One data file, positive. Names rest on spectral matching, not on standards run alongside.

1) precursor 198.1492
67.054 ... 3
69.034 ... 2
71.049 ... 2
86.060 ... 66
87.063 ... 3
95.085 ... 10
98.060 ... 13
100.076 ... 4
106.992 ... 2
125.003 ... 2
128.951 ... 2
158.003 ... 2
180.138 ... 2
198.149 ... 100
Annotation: Ion formula C11H20NO2+; adduct and structure open. Estimated probability 0.99. RT 210 s.
Annotated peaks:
- 198.149: C11H20NO2+ precursor
- 100.076: C5H10NO+ (C6H10O lost)
- 98.060: C5H8NO+
- 95.085: C7H11+
- 86.060: C4H8NO+
- 67.054: C5H7+

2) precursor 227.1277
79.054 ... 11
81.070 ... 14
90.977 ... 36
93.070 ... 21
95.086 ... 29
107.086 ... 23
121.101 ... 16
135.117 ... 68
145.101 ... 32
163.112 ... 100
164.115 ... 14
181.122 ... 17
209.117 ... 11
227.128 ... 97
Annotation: Ion C12H19O4+, likely [M+H]+ of C12H18O4; structure open. Estimated probability 0.91. RT 212 s.
Annotated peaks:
- 227.128: C12H19O4+ precursor
- 209.117: C12H17O3+ (H2O lost)
- 181.122: C11H17O2+ (CH2O2 lost)
- 163.112: C11H15O+ (CH2O2 + H2O lost)
- 145.101: C11H13+ (CH6O4 lost)
- 135.117: C10H15+ (C2H4O4 lost)
- 121.101: C9H13+
- 107.086: C8H11+
- 95.086: C7H11+
- 93.070: C7H9+
- 81.070: C6H9+
- 79.054: C6H7+

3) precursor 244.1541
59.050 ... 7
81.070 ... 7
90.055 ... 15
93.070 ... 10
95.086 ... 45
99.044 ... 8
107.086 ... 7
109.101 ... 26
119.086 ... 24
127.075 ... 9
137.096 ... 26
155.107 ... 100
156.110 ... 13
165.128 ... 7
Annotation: Ion formula C12H22NO4+; adduct and structure open. Estimated probability 1.00. RT 202 s.
Annotated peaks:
- 165.128: C11H17O+ (CH5NO3 lost)
- 155.107: C9H15O2+ (C3H7NO2 lost)
- 137.096: C9H13O+
- 127.075: C7H11O2+
- 119.086: C9H11+
- 109.101: C8H13+
- 107.086: C8H11+
- 99.044: C5H7O2+
- 95.086: C7H11+
- 93.070: C7H9+
- 90.055: C3H8NO2+
- 81.070: C6H9+
- 59.050: C3H7O+

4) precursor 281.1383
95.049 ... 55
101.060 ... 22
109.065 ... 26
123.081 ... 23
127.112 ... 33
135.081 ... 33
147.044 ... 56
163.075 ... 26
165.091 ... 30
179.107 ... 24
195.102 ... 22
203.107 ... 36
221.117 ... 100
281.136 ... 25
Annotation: Ion formula C15H21O5+; adduct and structure open. Estimated probability 1.00. RT 212 s.
Annotated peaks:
- 281.136: C15H21O5+ precursor
- 221.117: C13H17O3+ (C2H4O2 lost)
- 203.107: C13H15O2+ (C2H6O3 lost)
- 195.102: C11H15O3+ (C4H6O2 lost)
- 179.107: C11H15O2+
- 165.091: C10H13O2+
- 163.075: C10H11O2+
- 147.044: C9H7O2+
- 135.081: C9H11O+
- 127.112: C8H15O+
- 123.081: C8H11O+
- 109.065: C7H9O+
- 101.060: C5H9O2+
- 95.049: C6H7O+

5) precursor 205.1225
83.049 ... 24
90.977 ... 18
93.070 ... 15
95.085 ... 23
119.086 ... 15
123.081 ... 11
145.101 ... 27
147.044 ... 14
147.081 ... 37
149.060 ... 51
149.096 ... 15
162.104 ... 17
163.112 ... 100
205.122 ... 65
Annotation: Ion formula C13H17O2+; adduct and structure open. Estimated probability 0.99. RT 215 s.
Annotated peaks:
- 205.122: C13H17O2+ precursor
- 163.112: C11H15O+ (C2H2O lost)
- 162.104: C11H14O+•
- 149.096: C10H13O+ (C3H4O lost)
- 149.060: C9H9O2+ (C4H8 lost)
- 147.081: C10H11O+ (C3H6O lost)
- 147.044: C9H7O2+ (C4H10 lost)
- 145.101: C11H13+ (C2H4O2 lost)
- 123.081: C8H11O+ (C5H6O lost)
- 119.086: C9H11+ (C4H6O2 lost)
- 95.085: C7H11+
- 93.070: C7H9+
- 83.049: C5H7O+

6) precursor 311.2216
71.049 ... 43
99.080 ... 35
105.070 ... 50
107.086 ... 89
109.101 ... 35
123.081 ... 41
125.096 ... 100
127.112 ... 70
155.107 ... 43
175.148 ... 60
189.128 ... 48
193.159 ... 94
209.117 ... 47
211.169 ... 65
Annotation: Ion formula C18H31O4+; adduct and structure open. Estimated probability 1.00. RT 214 s.
Annotated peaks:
- 211.169: C13H23O2+
- 209.117: C12H17O3+
- 193.159: C13H21O+
- 175.148: C13H19+
- 155.107: C9H15O2+
- 127.112: C8H15O+
- 125.096: C8H13O+
- 123.081: C8H11O+
- 109.101: C8H13+
- 107.086: C8H11+
- 105.070: C8H9+
- 99.080: C6H11O+
- 71.049: C4H7O+

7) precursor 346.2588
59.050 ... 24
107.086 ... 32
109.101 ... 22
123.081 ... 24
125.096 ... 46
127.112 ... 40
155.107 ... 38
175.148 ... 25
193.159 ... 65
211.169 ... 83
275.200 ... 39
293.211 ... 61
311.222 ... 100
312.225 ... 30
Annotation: Ion C18H36NO5+, likely [M+NH4]+ of C18H32O5; structure open. Estimated probability 0.92. RT 213 s.
Annotated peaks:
- 311.222: C18H31O4+ (H2O + NH3 lost)
- 293.211: C18H29O3+ (2 H2O + NH3 lost)
- 275.200: C18H27O2+ (H9NO3 lost)
- 211.169: C13H23O2+
- 175.148: C13H19+
- 155.107: C9H15O2+
- 127.112: C8H15O+
- 125.096: C8H13O+
- 123.081: C8H11O+
- 109.101: C8H13+
- 107.086: C8H11+
- 59.050: C3H7O+

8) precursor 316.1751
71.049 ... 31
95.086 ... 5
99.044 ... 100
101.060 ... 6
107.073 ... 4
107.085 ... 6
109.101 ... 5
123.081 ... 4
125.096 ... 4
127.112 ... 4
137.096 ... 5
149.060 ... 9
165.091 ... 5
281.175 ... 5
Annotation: Ion formula C15H26NO6+; adduct and structure open. Estimated probability 0.99. RT 207 s.
Annotated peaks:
- 165.091: C10H13O2+
- 149.060: C9H9O2+
- 137.096: C9H13O+
- 123.081: C8H11O+
- 109.101: C8H13+
- 107.085: C8H11+
- 101.060: C5H9O2+
- 99.044: C5H7O2+
- 95.086: C7H11+
- 71.049: C4H7O+

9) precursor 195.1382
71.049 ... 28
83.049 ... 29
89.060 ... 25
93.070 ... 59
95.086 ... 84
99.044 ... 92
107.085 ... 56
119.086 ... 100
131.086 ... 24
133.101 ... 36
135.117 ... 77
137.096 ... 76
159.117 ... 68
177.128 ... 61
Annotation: Ion formula C12H19O2+; adduct and structure open. Estimated probability 1.00. RT 202 s.
Annotated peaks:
- 177.128: C12H17O+ (H2O lost)
- 159.117: C12H15+ (2 H2O lost)
- 137.096: C9H13O+ (C3H6O lost)
- 135.117: C10H15+ (C2H4O2 lost)
- 133.101: C10H13+ (C2H6O2 lost)
- 131.086: C10H11+ (C2H8O2 lost)
- 119.086: C9H11+ (C3H8O2 lost)
- 107.085: C8H11+ (C4H8O2 lost)
- 99.044: C5H7O2+ (C7H12 lost)
- 95.086: C7H11+
- 93.070: C7H9+
- 83.049: C5H7O+
- 71.049: C4H7O+

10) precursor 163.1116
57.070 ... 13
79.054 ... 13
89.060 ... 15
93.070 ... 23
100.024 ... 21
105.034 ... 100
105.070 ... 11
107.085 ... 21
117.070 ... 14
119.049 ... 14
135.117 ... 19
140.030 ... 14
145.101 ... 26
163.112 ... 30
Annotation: Ion formula C11H15O+; adduct and structure open. Estimated probability 1.00. RT 213 s.
Annotated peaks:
- 163.112: C11H15O+ precursor
- 145.101: C11H13+ (H2O lost)
- 135.117: C10H15+ (CO lost)
- 119.049: C8H7O+ (C3H8 lost)
- 117.070: C9H9+ (C2H6O lost)
- 107.085: C8H11+ (C3H4O lost)
- 105.070: C8H9+ (C3H6O lost)
- 105.034: C7H5O+ (C4H10 lost)
- 93.070: C7H9+ (C4H6O lost)
- 79.054: C6H7+ (C5H8O lost)
- 57.070: C4H9+

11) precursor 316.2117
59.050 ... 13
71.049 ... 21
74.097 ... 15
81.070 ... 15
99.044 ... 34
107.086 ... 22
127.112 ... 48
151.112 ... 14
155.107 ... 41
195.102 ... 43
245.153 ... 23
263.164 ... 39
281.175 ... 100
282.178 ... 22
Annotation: Ion C16H30NO5+, likely [M+NH4]+ of C16H26O5; structure open. Estimated probability 0.95. RT 214 s.
Annotated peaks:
- 281.175: C16H25O4+ (H2O + NH3 lost)
- 263.164: C16H23O3+ (2 H2O + NH3 lost)
- 245.153: C16H21O2+ (H9NO3 lost)
- 155.107: C9H15O2+
- 151.112: C10H15O+
- 127.112: C8H15O+
- 107.086: C8H11+
- 99.044: C5H7O2+
- 81.070: C6H9+
- 71.049: C4H7O+
- 59.050: C3H7O+

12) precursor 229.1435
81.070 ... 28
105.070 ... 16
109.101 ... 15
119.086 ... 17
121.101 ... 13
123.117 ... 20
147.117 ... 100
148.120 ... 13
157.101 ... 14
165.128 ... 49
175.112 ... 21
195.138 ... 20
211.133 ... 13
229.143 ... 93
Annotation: C12H20O4, [M+H]+: FA 12:2;O2 or an isomer (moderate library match). The places of the oxygens and of any double bond are not determined. RT 219 s.
Annotated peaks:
- 229.143: C12H21O4+ precursor
- 175.112: C12H15O+ (3 H2O lost)
- 165.128: C11H17O+ (CH2O2 + H2O lost)
- 157.101: C12H13+ (H8O4 lost)
- 147.117: C11H15+ (CH6O4 lost)
- 123.117: C9H15+
- 121.101: C9H13+
- 119.086: C9H11+
- 109.101: C8H13+
- 105.070: C8H9+
- 81.070: C6H9+

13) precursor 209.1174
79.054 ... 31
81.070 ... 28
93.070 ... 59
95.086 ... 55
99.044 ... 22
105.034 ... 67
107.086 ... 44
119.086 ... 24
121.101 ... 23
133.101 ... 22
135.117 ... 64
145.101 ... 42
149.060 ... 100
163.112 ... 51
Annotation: Ion formula C12H17O3+; adduct and structure open. Estimated probability 1.00. RT 213 s.
Annotated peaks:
- 163.112: C11H15O+ (CH2O2 lost)
- 149.060: C9H9O2+ (C3H8O lost)
- 145.101: C11H13+ (CH2O2 + H2O lost)
- 135.117: C10H15+ (C2H2O3 lost)
- 133.101: C10H13+ (C2H4O3 lost)
- 121.101: C9H13+ (C3H4O3 lost)
- 119.086: C9H11+ (C3H6O3 lost)
- 107.086: C8H11+
- 105.034: C7H5O+
- 99.044: C5H7O2+
- 95.086: C7H11+
- 93.070: C7H9+
- 81.070: C6H9+
- 79.054: C6H7+

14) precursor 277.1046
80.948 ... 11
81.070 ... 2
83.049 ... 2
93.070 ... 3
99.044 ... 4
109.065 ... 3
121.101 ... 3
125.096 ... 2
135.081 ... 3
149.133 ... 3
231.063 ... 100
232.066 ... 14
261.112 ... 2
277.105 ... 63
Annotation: Ion C13H18NaO5+, likely [M+Na]+ of C13H18O5; structure open. Estimated probability 0.95. RT 213 s.
Annotated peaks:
- 277.105: C13H18NaO5+ precursor
- 231.063: C11H12NaO4+ (C2H6O lost)

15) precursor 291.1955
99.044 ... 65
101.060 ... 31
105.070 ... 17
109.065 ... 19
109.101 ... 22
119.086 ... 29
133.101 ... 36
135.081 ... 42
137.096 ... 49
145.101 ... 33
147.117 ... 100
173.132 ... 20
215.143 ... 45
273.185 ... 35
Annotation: Ion formula C18H27O3+; adduct and structure open. Estimated probability 1.00. RT 203 s.
Annotated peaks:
- 273.185: C18H25O2+ (H2O lost)
- 215.143: C15H19O+ (C3H8O2 lost)
- 173.132: C13H17+
- 147.117: C11H15+
- 145.101: C11H13+
- 137.096: C9H13O+
- 135.081: C9H11O+
- 133.101: C10H13+
- 119.086: C9H11+
- 109.101: C8H13+
- 109.065: C7H9O+
- 105.070: C8H9+
- 101.060: C5H9O2+
- 99.044: C5H7O2+

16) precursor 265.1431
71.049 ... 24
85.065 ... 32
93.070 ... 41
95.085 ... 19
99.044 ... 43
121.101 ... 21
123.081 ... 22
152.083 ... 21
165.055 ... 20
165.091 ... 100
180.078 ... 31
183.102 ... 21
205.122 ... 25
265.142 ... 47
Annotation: Ion formula C15H21O4+; adduct and structure open. Estimated probability 1.00. RT 201 s.
Annotated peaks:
- 265.142: C15H21O4+ precursor
- 205.122: C13H17O2+ (C2H4O2 lost)
- 183.102: C10H15O3+ (C5H6O lost)
- 180.078: C10H12O3+•
- 165.091: C10H13O2+
- 165.055: C9H9O3+
- 152.083: C9H12O2+•
- 123.081: C8H11O+
- 121.101: C9H13+
- 99.044: C5H7O2+
- 95.085: C7H11+
- 93.070: C7H9+
- 85.065: C5H9O+
- 71.049: C4H7O+

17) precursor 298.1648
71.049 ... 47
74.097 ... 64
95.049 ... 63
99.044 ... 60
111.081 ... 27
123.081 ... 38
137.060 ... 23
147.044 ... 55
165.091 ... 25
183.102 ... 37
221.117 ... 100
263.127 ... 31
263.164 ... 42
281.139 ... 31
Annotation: Ion formula C15H24NO5+; adduct and structure open. Estimated probability 1.00. RT 212 s.
Annotated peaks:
- 281.139: C15H21O5+ (NH3 lost)
- 263.127: C15H19O4+ (H2O + NH3 lost)
- 221.117: C13H17O3+ (C2H7NO2 lost)
- 183.102: C10H15O3+
- 165.091: C10H13O2+
- 147.044: C9H7O2+
- 137.060: C8H9O2+
- 123.081: C8H11O+
- 111.081: C7H11O+
- 99.044: C5H7O2+
- 95.049: C6H7O+
- 71.049: C4H7O+

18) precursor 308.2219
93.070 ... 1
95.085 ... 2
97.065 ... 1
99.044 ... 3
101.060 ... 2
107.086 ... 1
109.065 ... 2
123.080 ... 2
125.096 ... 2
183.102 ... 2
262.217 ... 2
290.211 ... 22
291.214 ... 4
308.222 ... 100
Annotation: Ion formula C18H30NO3+; adduct and structure open. Estimated probability 1.00. RT 208 s.
Annotated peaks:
- 308.222: C18H30NO3+ precursor
- 290.211: C18H28NO2+ (H2O lost)
- 262.217: C17H28NO+ (CH2O2 lost)
- 183.102: C10H15O3+
- 125.096: C8H13O+
- 123.080: C8H11O+
- 109.065: C7H9O+
- 107.086: C8H11+
- 101.060: C5H9O2+
- 99.044: C5H7O2+
- 97.065: C6H9O+
- 95.085: C7H11+
- 93.070: C7H9+

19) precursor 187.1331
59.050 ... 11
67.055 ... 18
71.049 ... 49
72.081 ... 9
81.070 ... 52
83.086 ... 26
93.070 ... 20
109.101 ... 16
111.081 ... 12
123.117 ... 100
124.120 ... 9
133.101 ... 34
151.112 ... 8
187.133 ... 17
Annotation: Ion C10H19O3+, likely [M+H]+ of C10H18O3; structure open. Estimated probability 0.88. RT 206 s.
Annotated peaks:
- 187.133: C10H19O3+ precursor
- 151.112: C10H15O+ (2 H2O lost)
- 133.101: C10H13+ (3 H2O lost)
- 123.117: C9H15+ (CH2O2 + H2O lost)
- 111.081: C7H11O+ (C3H8O2 lost)
- 109.101: C8H13+ (C2H6O3 lost)
- 93.070: C7H9+ (C3H10O3 lost)
- 83.086: C6H11+
- 81.070: C6H9+
- 71.049: C4H7O+
- 67.055: C5H7+
- 59.050: C3H7O+

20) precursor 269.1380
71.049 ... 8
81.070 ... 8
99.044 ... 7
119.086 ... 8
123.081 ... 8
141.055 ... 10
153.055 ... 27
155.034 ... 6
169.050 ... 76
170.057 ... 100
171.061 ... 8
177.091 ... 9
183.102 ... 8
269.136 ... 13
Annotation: Ion formula C14H21O5+; adduct and structure open. Estimated probability 1.00. RT 205 s.
Annotated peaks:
- 269.136: C14H21O5+ precursor
- 183.102: C10H15O3+ (C4H6O2 lost)
- 177.091: C11H13O2+ (C3H8O3 lost)
- 170.057: C8H10O4+•
- 169.050: C8H9O4+
- 155.034: C7H7O4+
- 153.055: C8H9O3+
- 141.055: C7H9O3+
- 123.081: C8H11O+
- 119.086: C9H11+
- 99.044: C5H7O2+
- 81.070: C6H9+
- 71.049: C4H7O+

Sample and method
Sample origin: Homo sapiens
MS platform: Q Exactive
Study design: Pilot test of skin swab samples from people analysed by untargeted LC-MS/MS.
Preparation in this study: Swab extracts dissolved in methanol:water (50:50); 5 ul injection; Q Exactive Thermo mass spectrometer, LC-MS/MS.
Method: Q Exactive, LC-MS/MS
Extract: methanol:water (50:50)
Material: skin swab
Data set: CMI Loreal pilot swab samples test
MassIVE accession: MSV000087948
